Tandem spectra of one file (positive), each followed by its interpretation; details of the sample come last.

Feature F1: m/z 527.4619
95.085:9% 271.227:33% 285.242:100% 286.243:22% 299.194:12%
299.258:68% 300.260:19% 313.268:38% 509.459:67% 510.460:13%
Tentative composition C32H63O5+. RT = 8.7 min.
Peak formulas, by exact mass: m/z 95.085 C7H11+; m/z 271.227 C16H31O3+; m/z 285.242 C17H33O3+; m/z 299.258 C18H35O3+; m/z 509.459 C32H61O4+

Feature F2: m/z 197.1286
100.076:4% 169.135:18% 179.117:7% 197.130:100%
Ion C10H17N2O2+, likely [M+H]+ of C10H16N2O2; structure open. (p = 0.90). RT = 9.2 min.
Possible structures for C10H16N2O2 [M+H]+ (probability): CC12CNCC(C)(CN(C=O)C1)C2=O: 0.10; 2-(oxolan-2-yl)-4-propan-2-yl-1,4-dihydroimidazol-5-one, CC(C)C1N=C(C2CCCO2)NC1=O: 0.05; 2-(oxolan-3-yl)-4-propan-2-yl-1,4-dihydroimidazol-5-one, CC(C)C1N=C(C2CCOC2)NC1=O: 0.04; something else: 0.81
Peak formulas, by exact mass: m/z 100.076 C5H10NO+; m/z 169.135 C9H17N2O+; m/z 179.117 C10H15N2O+; m/z 197.130 C10H17N2O2+ (precursor)

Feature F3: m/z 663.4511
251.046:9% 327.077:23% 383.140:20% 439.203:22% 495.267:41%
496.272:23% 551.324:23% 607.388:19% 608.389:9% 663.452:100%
C42H63O4P, [M+H]+: Tris(2,4-di-tert-butylphenyl)phosphate or an isomer (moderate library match). CC(C)(C)c1ccc(OP(=O)(Oc2ccc(C(C)(C)C)cc2C(C)(C)C)Oc2ccc(C(C)(C)C)cc2C(C)(C)C)c(C(C)(C)C)c1. RT = 9.0 min.
Peak formulas, by exact mass: m/z 383.140 C22H24O4P+; m/z 439.203 C26H32O4P+; m/z 495.267 C30H40O4P+; m/z 551.324 C34H48O4P+; m/z 607.388 C38H56O4P+; m/z 663.452 C42H64O4P+ (precursor)

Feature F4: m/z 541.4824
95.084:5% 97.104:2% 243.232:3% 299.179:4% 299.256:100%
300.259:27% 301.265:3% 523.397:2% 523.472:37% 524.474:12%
Ion C33H65O5+, likely [M+H]+ of C33H64O5; structure open. (p = 0.98). RT = 8.8 min.
Peak formulas, by exact mass: m/z 95.084 C7H11+; m/z 299.256 C18H35O3+; m/z 523.472 C33H63O4+

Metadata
Organism or sample type: Staphylococcus gallinarum
Mass spectrometer: maXis
Run details: material: bacterial culture supernatant extract; extract: methanol; setting: healthy human skin isolate; medium: Tryptic Soy Broth
Dataset: Staphylococcus healthy skin isolates
